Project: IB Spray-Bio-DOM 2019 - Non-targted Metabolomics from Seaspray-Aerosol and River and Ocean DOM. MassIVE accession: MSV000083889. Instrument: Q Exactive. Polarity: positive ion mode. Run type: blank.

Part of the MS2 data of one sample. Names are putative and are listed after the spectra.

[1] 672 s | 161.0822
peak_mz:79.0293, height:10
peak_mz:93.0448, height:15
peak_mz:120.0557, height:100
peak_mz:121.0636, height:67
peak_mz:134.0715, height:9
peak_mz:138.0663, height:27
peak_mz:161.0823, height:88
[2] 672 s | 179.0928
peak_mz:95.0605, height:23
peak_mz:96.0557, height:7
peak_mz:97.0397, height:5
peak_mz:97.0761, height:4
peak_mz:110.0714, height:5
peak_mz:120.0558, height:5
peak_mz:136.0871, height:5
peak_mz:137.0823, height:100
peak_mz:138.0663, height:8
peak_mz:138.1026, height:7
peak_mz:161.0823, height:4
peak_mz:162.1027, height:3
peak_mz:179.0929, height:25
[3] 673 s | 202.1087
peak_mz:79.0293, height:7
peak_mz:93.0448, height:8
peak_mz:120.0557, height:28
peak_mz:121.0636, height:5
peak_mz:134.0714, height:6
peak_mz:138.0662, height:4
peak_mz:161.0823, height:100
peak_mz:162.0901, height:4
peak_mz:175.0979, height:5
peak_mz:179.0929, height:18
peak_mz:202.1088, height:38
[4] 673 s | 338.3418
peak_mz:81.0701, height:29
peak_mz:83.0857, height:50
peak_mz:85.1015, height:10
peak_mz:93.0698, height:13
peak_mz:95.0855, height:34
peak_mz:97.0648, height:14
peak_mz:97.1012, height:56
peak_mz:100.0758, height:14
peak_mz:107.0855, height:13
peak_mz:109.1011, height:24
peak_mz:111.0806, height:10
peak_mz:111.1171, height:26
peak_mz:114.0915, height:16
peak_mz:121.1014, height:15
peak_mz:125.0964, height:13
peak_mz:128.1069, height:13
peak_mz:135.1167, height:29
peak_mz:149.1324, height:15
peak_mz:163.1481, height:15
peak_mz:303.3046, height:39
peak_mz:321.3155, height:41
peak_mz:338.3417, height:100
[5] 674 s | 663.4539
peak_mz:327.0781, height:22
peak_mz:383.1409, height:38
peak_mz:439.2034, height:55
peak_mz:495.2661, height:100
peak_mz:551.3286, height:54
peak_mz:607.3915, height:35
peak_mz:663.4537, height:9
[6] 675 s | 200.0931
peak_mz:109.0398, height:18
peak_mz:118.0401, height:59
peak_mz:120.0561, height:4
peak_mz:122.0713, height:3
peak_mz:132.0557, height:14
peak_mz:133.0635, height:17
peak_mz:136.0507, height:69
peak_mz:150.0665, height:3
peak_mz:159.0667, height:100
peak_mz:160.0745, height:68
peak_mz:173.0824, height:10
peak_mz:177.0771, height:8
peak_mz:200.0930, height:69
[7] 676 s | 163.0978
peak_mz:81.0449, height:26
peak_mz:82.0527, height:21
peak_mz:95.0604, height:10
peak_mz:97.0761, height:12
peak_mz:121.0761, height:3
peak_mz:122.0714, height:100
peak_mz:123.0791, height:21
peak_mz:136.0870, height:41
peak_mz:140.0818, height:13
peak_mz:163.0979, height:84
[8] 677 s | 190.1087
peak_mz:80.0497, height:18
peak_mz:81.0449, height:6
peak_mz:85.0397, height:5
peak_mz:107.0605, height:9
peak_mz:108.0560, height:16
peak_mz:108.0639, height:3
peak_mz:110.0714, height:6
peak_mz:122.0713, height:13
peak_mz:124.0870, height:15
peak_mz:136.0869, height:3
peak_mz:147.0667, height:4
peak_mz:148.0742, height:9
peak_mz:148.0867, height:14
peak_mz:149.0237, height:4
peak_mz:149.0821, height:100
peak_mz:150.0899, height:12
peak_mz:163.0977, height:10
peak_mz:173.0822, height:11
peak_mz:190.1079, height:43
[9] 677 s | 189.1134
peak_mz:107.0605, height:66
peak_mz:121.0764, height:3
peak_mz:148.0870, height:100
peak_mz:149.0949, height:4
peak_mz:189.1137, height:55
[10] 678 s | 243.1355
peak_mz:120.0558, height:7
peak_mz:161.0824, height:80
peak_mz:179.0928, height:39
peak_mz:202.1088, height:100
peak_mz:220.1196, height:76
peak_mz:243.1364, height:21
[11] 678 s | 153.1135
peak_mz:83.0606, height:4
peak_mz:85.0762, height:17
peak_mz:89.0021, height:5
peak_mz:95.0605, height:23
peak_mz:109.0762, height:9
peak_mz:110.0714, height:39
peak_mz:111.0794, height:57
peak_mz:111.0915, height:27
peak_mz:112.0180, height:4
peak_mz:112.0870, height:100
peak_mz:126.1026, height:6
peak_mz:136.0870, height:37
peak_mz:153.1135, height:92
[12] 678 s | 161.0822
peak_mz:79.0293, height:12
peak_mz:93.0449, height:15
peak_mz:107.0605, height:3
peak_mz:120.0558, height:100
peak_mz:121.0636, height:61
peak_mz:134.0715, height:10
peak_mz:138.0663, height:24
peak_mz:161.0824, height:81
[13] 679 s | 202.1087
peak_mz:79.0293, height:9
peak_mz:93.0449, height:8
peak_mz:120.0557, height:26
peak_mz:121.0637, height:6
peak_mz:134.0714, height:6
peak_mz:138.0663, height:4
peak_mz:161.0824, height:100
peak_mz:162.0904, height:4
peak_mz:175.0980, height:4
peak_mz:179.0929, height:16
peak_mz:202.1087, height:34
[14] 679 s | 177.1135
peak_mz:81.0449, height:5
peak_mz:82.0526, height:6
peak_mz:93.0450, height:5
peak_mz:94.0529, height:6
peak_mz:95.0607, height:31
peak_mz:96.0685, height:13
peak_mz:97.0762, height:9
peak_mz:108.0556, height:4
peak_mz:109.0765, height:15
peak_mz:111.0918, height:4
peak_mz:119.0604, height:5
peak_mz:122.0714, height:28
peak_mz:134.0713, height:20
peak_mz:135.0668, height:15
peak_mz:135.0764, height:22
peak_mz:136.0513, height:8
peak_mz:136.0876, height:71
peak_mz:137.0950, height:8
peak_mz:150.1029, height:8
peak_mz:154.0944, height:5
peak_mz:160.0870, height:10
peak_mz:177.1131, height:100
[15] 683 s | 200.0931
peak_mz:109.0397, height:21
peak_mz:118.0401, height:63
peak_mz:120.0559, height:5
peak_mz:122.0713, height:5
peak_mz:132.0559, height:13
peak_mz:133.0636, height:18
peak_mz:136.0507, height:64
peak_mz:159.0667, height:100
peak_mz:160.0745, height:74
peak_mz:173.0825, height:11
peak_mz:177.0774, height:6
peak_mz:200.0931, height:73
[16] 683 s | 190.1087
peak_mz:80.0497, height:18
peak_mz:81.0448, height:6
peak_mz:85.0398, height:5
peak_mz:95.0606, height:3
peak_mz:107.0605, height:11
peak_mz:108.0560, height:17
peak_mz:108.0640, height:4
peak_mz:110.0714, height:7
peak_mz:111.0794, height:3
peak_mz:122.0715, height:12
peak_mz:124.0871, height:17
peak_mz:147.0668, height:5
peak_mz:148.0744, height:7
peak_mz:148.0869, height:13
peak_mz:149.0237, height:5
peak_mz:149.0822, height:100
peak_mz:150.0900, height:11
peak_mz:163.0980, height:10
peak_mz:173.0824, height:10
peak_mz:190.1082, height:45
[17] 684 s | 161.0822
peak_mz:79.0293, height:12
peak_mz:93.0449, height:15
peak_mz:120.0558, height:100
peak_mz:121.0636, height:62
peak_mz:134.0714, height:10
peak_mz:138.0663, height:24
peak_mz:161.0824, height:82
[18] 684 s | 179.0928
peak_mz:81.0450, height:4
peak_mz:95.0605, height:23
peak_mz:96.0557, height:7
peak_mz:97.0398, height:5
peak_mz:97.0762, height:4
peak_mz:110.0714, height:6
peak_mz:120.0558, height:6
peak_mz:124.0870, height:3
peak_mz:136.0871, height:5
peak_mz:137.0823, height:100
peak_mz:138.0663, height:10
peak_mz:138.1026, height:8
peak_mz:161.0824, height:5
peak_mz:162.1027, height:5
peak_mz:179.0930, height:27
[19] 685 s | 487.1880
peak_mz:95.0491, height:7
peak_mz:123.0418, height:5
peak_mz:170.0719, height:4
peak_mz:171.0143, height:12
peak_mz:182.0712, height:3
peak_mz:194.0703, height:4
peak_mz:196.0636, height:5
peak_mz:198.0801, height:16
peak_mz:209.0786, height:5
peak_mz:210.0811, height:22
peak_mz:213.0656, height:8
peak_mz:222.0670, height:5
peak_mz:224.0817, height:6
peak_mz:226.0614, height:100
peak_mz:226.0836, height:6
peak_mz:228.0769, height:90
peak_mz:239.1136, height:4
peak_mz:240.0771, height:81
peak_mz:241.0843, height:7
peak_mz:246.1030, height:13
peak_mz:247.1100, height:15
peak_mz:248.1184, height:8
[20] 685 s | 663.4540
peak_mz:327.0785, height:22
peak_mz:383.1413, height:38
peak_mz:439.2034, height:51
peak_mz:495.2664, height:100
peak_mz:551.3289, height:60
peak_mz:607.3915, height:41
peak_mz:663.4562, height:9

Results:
1 (161.0822): The ion is C8H9N4+. (p = 1.00).
Assigned peaks: 161.0823: C8H9N4+ (precursor) | 134.0715: C7H8N3+ (HCN lost) | 121.0636: C6H7N3+• | 120.0557: C6H6N3+ (C2H3N lost) | 93.0448: C5H5N2+ (C3H4N2 lost) | 79.0293: C4H3N2+ (C4H6N2 lost)
2 (179.0928): The ion is C8H11N4O+. (p = 0.96).
Assigned peaks: 179.0929: C8H11N4O+ (precursor) | 138.0663: C6H8N3O+ (C2H3N lost) | 137.0823: C6H9N4+ (C2H2O lost) | 136.0871: C7H10N3+ (HNCO lost) | 120.0558: C6H6N3+ (C2H5NO lost) | 110.0714: C5H8N3+ (C3H3NO lost) | 97.0397: C4H5N2O+ (C4H6N2 lost) | 96.0557: C4H6N3+ (C4H5NO lost) | 95.0605: C5H7N2+ (C3H4N2O lost)
3 (202.1087): The ion is C10H12N5+. (p = 0.99).
Assigned peaks: 202.1088: C10H12N5+ (precursor) | 175.0979: C9H11N4+ (HCN lost) | 161.0823: C8H9N4+ (C2H3N lost) | 134.0714: C7H8N3+ (C3H4N2 lost) | 120.0557: C6H6N3+ (C4H6N2 lost) | 93.0448: C5H5N2+ | 79.0293: C4H3N2+
4 (338.3418): C22H44NO+; most likely C22H43NO as [M+H]+. No structure assigned. Likely class: Fatty Acyls.
Assigned peaks: 338.3417: C22H44NO+ (precursor) | 321.3155: C22H41O+ (NH3 lost) | 303.3046: C22H39+ (H2O + NH3 lost) | 163.1481: C12H19+ | 149.1324: C11H17+ | 135.1167: C10H15+ | 128.1069: C7H14NO+ | 125.0964: C8H13O+ | 121.1014: C9H13+ | 114.0915: C6H12NO+ | 111.1171: C8H15+ | 111.0806: C7H11O+ | 109.1011: C8H13+ | 107.0855: C8H11+ | 100.0758: C5H10NO+ | 97.1012: C7H13+ | 97.0648: C6H9O+ | 95.0855: C7H11+ | 93.0698: C7H9+ | 85.1015: C6H13+ | 83.0857: C6H11+ | 81.0701: C6H9+
5 (663.4539): Neutral formula C42H63O4P ([M+H]+); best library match Tris(2,4-di-tert-butylphenyl)phosphate, SMILES CC(C)(C)c1ccc(OP(=O)(Oc2ccc(C(C)(C)C)cc2C(C)(C)C)Oc2ccc(C(C)(C)C)cc2C(C)(C)C)c(C(C)(C)C)c1. Isomers are not excluded. Compound class: Organic acids and derivatives / Organic phosphoric acids and derivatives.
Assigned peaks: 663.4537: C42H64O4P+ (precursor) | 607.3915: C38H56O4P+ (C4H8 lost) | 551.3286: C34H48O4P+ | 495.2661: C30H40O4P+ | 439.2034: C26H32O4P+ | 383.1409: C22H24O4P+
6 (200.0931): The ion is C10H10N5+. (p = 0.93).
Assigned peaks: 200.0930: C10H10N5+ (precursor) | 173.0824: C9H9N4+ (HCN lost) | 160.0745: C8H8N4+• | 159.0667: C8H7N4+ (C2H3N lost) | 133.0635: C7H7N3+• | 132.0557: C7H6N3+ (C3H4N2 lost) | 118.0401: C6H4N3+ (C4H6N2 lost)
7 (163.0978): The ion is C8H11N4+. (p = 1.00).
Assigned peaks: 163.0979: C8H11N4+ (precursor) | 136.0870: C7H10N3+ (HCN lost) | 123.0791: C6H9N3+• | 122.0714: C6H8N3+ (C2H3N lost) | 97.0761: C5H9N2+ (C3H2N2 lost) | 95.0604: C5H7N2+ (C3H4N2 lost) | 81.0449: C4H5N2+ (C4H6N2 lost)
8 (190.1087): The ion is C9H12N5+.
Assigned peaks: 190.1079: C9H12N5+ (precursor) | 173.0822: C9H9N4+ (NH3 lost) | 163.0977: C8H11N4+ (HCN lost) | 150.0899: C7H10N4+• | 149.0821: C7H9N4+ (C2H3N lost) | 148.0867: C8H10N3+ (CH2N2 lost) | 124.0870: C6H10N3+ (C3H2N2 lost) | 122.0713: C6H8N3+ (C3H4N2 lost) | 110.0714: C5H8N3+ (C4H4N2 lost) | 108.0560: C5H6N3+ (C4H6N2 lost) | 107.0605: C6H7N2+ (C3H5N3 lost) | 81.0449: C4H5N2+ | 80.0497: C5H6N+
9 (189.1134): The ion is C10H13N4+.
Assigned peaks: 189.1137: C10H13N4+ (precursor) | 148.0870: C8H10N3+ (C2H3N lost) | 107.0605: C6H7N2+ (C4H6N2 lost)
10 (243.1355): The ion is C12H15N6+. This ion alone may not settle the call.
Assigned peaks: 243.1364: C12H15N6+ (precursor) | 202.1088: C10H12N5+ (C2H3N lost) | 161.0824: C8H9N4+ (C4H6N2 lost) | 120.0558: C6H6N3+
11 (153.1135): The ion is C7H13N4+. (p = 1.00).
Assigned peaks: 153.1135: C7H13N4+ (precursor) | 136.0870: C7H10N3+ (NH3 lost) | 126.1026: C6H12N3+ (HCN lost) | 112.0870: C5H10N3+ (C2H3N lost) | 111.0915: C6H11N2+ (CH2N2 lost) | 110.0714: C5H8N3+ (C2H5N lost) | 109.0762: C6H9N2+ (CH4N2 lost) | 95.0605: C5H7N2+ (C2H6N2 lost) | 85.0762: C4H9N2+ (C3H4N2 lost)
12 (161.0822): The ion is C8H9N4+. (p = 1.00).
Assigned peaks: 161.0824: C8H9N4+ (precursor) | 134.0715: C7H8N3+ (HCN lost) | 121.0636: C6H7N3+• | 120.0558: C6H6N3+ (C2H3N lost) | 93.0449: C5H5N2+ (C3H4N2 lost) | 79.0293: C4H3N2+ (C4H6N2 lost)
13 (202.1087): The ion is C10H12N5+. (p = 0.99).
Assigned peaks: 202.1087: C10H12N5+ (precursor) | 175.0980: C9H11N4+ (HCN lost) | 161.0824: C8H9N4+ (C2H3N lost) | 134.0714: C7H8N3+ (C3H4N2 lost) | 120.0557: C6H6N3+ (C4H6N2 lost) | 93.0449: C5H5N2+ | 79.0293: C4H3N2+
14 (177.1135): The ion is C9H13N4+.
Assigned peaks: 177.1131: C9H13N4+ (precursor) | 160.0870: C9H10N3+ (NH3 lost) | 150.1029: C8H12N3+ (HCN lost) | 137.0950: C7H11N3+• | 136.0876: C7H10N3+ (C2H3N lost) | 135.0668: C6H7N4+ (C3H6 lost) | 134.0713: C7H8N3+ (C2H5N lost) | 122.0714: C6H8N3+ (C3H5N lost) | 119.0604: C7H7N2+ (C2H6N2 lost) | 111.0918: C6H11N2+ (C3H2N2 lost) | 109.0765: C6H9N2+ (C3H4N2 lost) | 108.0556: C5H6N3+ (C4H7N lost) | 97.0762: C5H9N2+ (C4H4N2 lost) | 95.0607: C5H7N2+ (C4H6N2 lost) | 93.0450: C5H5N2+ (C4H8N2 lost) | 81.0449: C4H5N2+ (C5H8N2 lost)
15 (200.0931): The ion is C10H10N5+.
Assigned peaks: 200.0931: C10H10N5+ (precursor) | 173.0825: C9H9N4+ (HCN lost) | 160.0745: C8H8N4+• | 159.0667: C8H7N4+ (C2H3N lost) | 133.0636: C7H7N3+• | 132.0559: C7H6N3+ (C3H4N2 lost) | 122.0713: C6H8N3+ (C4H2N2 lost) | 120.0559: C6H6N3+ (C4H4N2 lost) | 118.0401: C6H4N3+ (C4H6N2 lost)
16 (190.1087): The ion is C9H12N5+.
Assigned peaks: 190.1082: C9H12N5+ (precursor) | 173.0824: C9H9N4+ (NH3 lost) | 163.0980: C8H11N4+ (HCN lost) | 150.0900: C7H10N4+• | 149.0822: C7H9N4+ (C2H3N lost) | 148.0869: C8H10N3+ (CH2N2 lost) | 147.0668: C7H7N4+ (C2H5N lost) | 124.0871: C6H10N3+ (C3H2N2 lost) | 122.0715: C6H8N3+ (C3H4N2 lost) | 110.0714: C5H8N3+ (C4H4N2 lost) | 108.0560: C5H6N3+ (C4H6N2 lost) | 107.0605: C6H7N2+ (C3H5N3 lost) | 81.0448: C4H5N2+ | 80.0497: C5H6N+
17 (161.0822): The ion is C8H9N4+. (p = 1.00).
Assigned peaks: 161.0824: C8H9N4+ (precursor) | 134.0714: C7H8N3+ (HCN lost) | 121.0636: C6H7N3+• | 120.0558: C6H6N3+ (C2H3N lost) | 93.0449: C5H5N2+ (C3H4N2 lost) | 79.0293: C4H3N2+ (C4H6N2 lost)
18 (179.0928): The ion is C8H11N4O+. (p = 0.96).
Assigned peaks: 179.0930: C8H11N4O+ (precursor) | 161.0824: C8H9N4+ (H2O lost) | 138.0663: C6H8N3O+ (C2H3N lost) | 137.0823: C6H9N4+ (C2H2O lost) | 136.0871: C7H10N3+ (HNCO lost) | 120.0558: C6H6N3+ (C2H5NO lost) | 110.0714: C5H8N3+ (C3H3NO lost) | 97.0762: C5H9N2+ (C3H2N2O lost) | 97.0398: C4H5N2O+ (C4H6N2 lost) | 96.0557: C4H6N3+ (C4H5NO lost) | 95.0605: C5H7N2+ (C3H4N2O lost) | 81.0450: C4H5N2+ (C4H6N2O lost)
19 (487.1880): Unknown.
20 (663.4540): Neutral formula C42H63O4P ([M+H]+); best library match Tris(2,4-di-tert-butylphenyl)phosphate, SMILES CC(C)(C)c1ccc(OP(=O)(Oc2ccc(C(C)(C)C)cc2C(C)(C)C)Oc2ccc(C(C)(C)C)cc2C(C)(C)C)c(C(C)(C)C)c1. (Organic acids and derivatives > Organic phosphoric acids and derivatives).
Assigned peaks: 663.4562: C42H64O4P+ (precursor) | 607.3915: C38H56O4P+ (C4H8 lost) | 551.3289: C34H48O4P+ | 495.2664: C30H40O4P+ | 439.2034: C26H32O4P+ | 383.1413: C22H24O4P+
